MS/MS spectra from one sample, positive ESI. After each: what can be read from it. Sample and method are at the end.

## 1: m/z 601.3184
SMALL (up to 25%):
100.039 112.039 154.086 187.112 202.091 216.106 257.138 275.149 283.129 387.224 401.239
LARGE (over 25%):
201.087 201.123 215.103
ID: Ion C26H45N6O10+, likely [M+H]+ of C26H44N6O10; structure open. Elutes at 3.5 min.
Annotated peaks: 100.039 C4H6NO2+ | 112.039 C5H6NO2+ | 201.087 C8H13N2O4+ | 201.123 C9H17N2O3+

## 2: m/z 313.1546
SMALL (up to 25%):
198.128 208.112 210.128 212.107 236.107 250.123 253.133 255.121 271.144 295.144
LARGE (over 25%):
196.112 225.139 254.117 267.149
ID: Composition C18H21N2O3+; not identified further. Likely class: Carboxylic acids and derivatives. Elutes at 3.5 min.
Annotated peaks: 196.112 C14H14N+ | 198.128 C14H16N+ | 208.112 C15H14N+ | 212.107 C14H14NO+ | 225.139 C15H17N2+ (C3H4O3 lost) | 236.107 C16H14NO+ (C2H7NO2 lost) | 250.123 C17H16NO+ (CH5NO2 lost) | 253.133 C16H17N2O+ (C2H4O2 lost) | 254.117 C16H16NO2+ (C2H5NO lost) | 267.149 C17H19N2O+ (CH2O2 lost)

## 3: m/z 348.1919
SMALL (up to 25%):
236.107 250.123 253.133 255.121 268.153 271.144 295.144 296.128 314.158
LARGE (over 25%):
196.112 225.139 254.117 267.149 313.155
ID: Ion C18H26N3O4+, likely [M+NH4]+ of C18H22N2O4; structure open. Elutes at 3.6 min.
Annotated peaks: 196.112 C14H14N+ | 225.139 C15H17N2+ | 236.107 C16H14NO+ | 253.133 C16H17N2O+ (C2H9NO3 lost) | 254.117 C16H16NO2+ (C2H10N2O2 lost) | 267.149 C17H19N2O+ (CH7NO3 lost) | 271.144 C16H19N2O2+ (C2H7NO2 lost) | 295.144 C18H19N2O2+ (2 H2O + NH3 lost) | 313.155 C18H21N2O3+ (H2O + NH3 lost)

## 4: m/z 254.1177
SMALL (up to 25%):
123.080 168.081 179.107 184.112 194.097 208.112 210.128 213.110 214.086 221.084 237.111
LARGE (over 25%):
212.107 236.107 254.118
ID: Composition C16H16NO2+; not identified further. Elutes at 3.6 min.
Annotated peaks: 123.080 C8H11O+ | 168.081 C12H10N+ (C4H6O2 lost) | 184.112 C13H14N+ (C3H2O2 lost) | 194.097 C14H12N+ (C2H4O2 lost) | 208.112 C15H14N+ (CH2O2 lost) | 210.128 C15H16N+ (CO2 lost) | 212.107 C14H14NO+ (C2H2O lost) | 214.086 C13H12NO2+ (C3H4 lost) | 236.107 C16H14NO+ (H2O lost) | 254.118 C16H16NO2+ precursor

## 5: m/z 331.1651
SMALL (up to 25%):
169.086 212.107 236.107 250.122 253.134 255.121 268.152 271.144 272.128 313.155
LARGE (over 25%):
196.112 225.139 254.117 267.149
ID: Ion C18H23N2O4+, likely [M+H]+ of C18H22N2O4; structure open. Elutes at 3.6 min.
Annotated peaks: 196.112 C14H14N+ | 212.107 C14H14NO+ | 225.139 C15H17N2+ | 236.107 C16H14NO+ (C2H9NO3 lost) | 253.134 C16H17N2O+ (C2H6O3 lost) | 254.117 C16H16NO2+ (C2H7NO2 lost) | 267.149 C17H19N2O+ (CH2O2 + H2O lost) | 272.128 C16H18NO3+ (C2H5NO lost) | 313.155 C18H21N2O3+ (H2O lost)

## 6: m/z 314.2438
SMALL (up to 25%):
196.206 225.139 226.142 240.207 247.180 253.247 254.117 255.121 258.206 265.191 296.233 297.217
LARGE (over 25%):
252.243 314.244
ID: Ion C16H32N3O3+, likely [M+H]+ of C16H31N3O3; structure open. Elutes at 3.7 min.
Annotated peaks: 196.206 C13H26N+ | 240.207 C13H26N3O+ (C3H6O2 lost) | 247.180 C15H23N2O+ (CH9NO2 lost) | 252.243 C15H30N3+ (CH2O3 lost) | 258.206 C14H28NO3+ (C2H4N2 lost) | 296.233 C16H30N3O2+ (H2O lost) | 314.244 C16H32N3O3+ precursor

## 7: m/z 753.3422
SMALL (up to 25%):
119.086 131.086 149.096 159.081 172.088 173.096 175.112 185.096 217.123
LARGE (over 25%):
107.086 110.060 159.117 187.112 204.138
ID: Formula C31H52N4O17 ([M+H]+), rings plus double bonds: 8. No structure assigned. Elutes at 3.7 min.
Annotated peaks: 107.086 C8H11+ | 110.060 C6H8NO+ | 119.086 C9H11+ | 131.086 C10H11+ | 149.096 C10H13O+ | 159.081 C11H11O+ | 159.117 C12H15+ | 172.088 C12H12O+• | 173.096 C12H13O+ | 175.112 C12H15O+ | 185.096 C13H13O+ | 187.112 C13H15O+ | 204.138 C13H18NO+ | 217.123 C14H17O2+

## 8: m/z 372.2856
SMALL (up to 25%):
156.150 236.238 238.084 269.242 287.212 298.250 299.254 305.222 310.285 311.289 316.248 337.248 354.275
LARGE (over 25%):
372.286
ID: Ion C19H38N3O4+, likely [M+H]+ of C19H37N3O4; structure open. Elutes at 3.8 min.
Annotated peaks: 156.150 C8H18N3+ | 305.222 C18H29N2O2+ (CH9NO2 lost) | 310.285 C18H36N3O+ (CH2O3 lost) | 316.248 C17H34NO4+ (C2H4N2 lost) | 354.275 C19H36N3O3+ (H2O lost) | 372.286 C19H38N3O4+ precursor

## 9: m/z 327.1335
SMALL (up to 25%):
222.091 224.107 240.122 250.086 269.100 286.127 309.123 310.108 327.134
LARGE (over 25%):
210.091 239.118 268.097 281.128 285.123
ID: Ion formula probably C18H19N2O4+. Elutes at 3.8 min.
Annotated peaks: 210.091 C14H12NO+ | 222.091 C15H12NO+ | 224.107 C15H14NO+ | 239.118 C15H15N2O+ (C3H4O3 lost) | 250.086 C16H12NO2+ (C2H7NO2 lost) | 268.097 C16H14NO3+ (C2H5NO lost) | 281.128 C17H17N2O2+ (CH2O2 lost) | 285.123 C16H17N2O3+ (C2H2O lost) | 309.123 C18H17N2O3+ (H2O lost) | 310.108 C18H16NO4+ (NH3 lost) | 327.134 C18H19N2O4+ precursor

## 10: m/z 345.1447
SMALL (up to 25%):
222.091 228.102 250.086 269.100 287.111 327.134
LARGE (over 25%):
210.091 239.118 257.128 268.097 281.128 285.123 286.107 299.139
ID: Ion C18H21N2O5+, likely [M+H]+ of C18H20N2O5; structure open. Elutes at 3.8 min.
Annotated peaks: 210.091 C14H12NO+ | 222.091 C15H12NO+ | 228.102 C14H14NO2+ | 239.118 C15H15N2O+ | 250.086 C16H12NO2+ (C2H9NO3 lost) | 257.128 C15H17N2O2+ (C3H4O3 lost) | 268.097 C16H14NO3+ (C2H7NO2 lost) | 281.128 C17H17N2O2+ (CH2O2 + H2O lost) | 285.123 C16H17N2O3+ (C2H4O2 lost) | 286.107 C16H16NO4+ (C2H5NO lost) | 299.139 C17H19N2O3+ (CH2O2 lost) | 327.134 C18H19N2O4+ (H2O lost)

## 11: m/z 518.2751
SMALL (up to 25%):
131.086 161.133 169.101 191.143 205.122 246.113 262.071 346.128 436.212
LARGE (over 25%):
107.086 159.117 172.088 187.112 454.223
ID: Ion C28H40NO8+, likely [M+H]+ of C28H39NO8; structure open. Elutes at 3.8 min.
Annotated peaks: 107.086 C8H11+ | 131.086 C10H11+ | 159.117 C12H15+ | 161.133 C12H17+ | 169.101 C13H13+ | 172.088 C12H12O+• | 187.112 C13H15O+ | 191.143 C13H19O+ | 205.122 C13H17O2+ | 246.113 C14H16NO3+ | 262.071 C13H12NO5+ | 346.128 C18H20NO6+ | 436.212 C26H30NO5+ (C2H10O3 lost) | 454.223 C26H32NO6+ (C2H8O2 lost)

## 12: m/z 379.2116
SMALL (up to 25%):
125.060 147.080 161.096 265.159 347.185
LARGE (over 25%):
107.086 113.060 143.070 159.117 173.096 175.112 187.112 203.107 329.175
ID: Composition C21H31O6+; not identified further. Elutes at 3.8 min.
Annotated peaks: 107.086 C8H11+ | 113.060 C6H9O2+ | 125.060 C7H9O2+ | 143.070 C7H11O3+ | 147.080 C10H11O+ | 159.117 C12H15+ | 161.096 C11H13O+ | 173.096 C12H13O+ | 175.112 C12H15O+ | 187.112 C13H15O+ | 203.107 C13H15O2+ | 265.159 C19H21O+ | 329.175 C20H25O4+ (CH6O2 lost) | 347.185 C20H27O5+ (CH4O lost)

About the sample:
Organism: Streptomyces sp.
Mass spectrometer: Q Exactive
Study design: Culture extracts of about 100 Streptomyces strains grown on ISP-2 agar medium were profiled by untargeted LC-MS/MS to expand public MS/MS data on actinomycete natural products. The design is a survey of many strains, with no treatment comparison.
Material: culture extract
Time: 14 days
Method: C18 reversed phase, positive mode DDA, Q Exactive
Extract: methanol
Medium: ISP-2 agar
Data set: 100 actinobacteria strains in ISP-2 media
